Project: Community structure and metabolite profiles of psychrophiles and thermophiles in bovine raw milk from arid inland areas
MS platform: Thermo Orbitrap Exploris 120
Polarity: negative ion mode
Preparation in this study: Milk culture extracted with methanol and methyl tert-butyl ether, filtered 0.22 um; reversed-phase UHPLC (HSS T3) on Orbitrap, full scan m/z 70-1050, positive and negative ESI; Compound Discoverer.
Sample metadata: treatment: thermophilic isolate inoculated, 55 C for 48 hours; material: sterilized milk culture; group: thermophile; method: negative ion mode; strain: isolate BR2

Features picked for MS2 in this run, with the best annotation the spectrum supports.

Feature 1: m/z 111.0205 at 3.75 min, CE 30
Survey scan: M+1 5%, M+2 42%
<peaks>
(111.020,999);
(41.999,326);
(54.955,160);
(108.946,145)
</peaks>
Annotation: The ion is C4H3N2O2-. Estimated probability 1.00.
Peak assignments: 41.999 CNO- loss of C3H3NO; 111.020 C4H3N2O2- precursor

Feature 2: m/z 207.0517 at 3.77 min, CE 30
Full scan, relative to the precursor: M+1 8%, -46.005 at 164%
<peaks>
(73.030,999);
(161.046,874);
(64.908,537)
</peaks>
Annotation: The ion is C7H11O7-. Estimated probability 1.00.
Peak assignments: 73.030 C3H5O2-; 161.046 C6H9O5- loss of CH2O2

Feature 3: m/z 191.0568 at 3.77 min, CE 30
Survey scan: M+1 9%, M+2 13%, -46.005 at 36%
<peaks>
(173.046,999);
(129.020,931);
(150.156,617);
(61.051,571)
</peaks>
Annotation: The ion is C7H11O6-. Estimated probability 1.00.
Peak assignments: 129.020 C5H5O4- loss of C2H6O2; 173.046 C7H9O5- loss of H2O
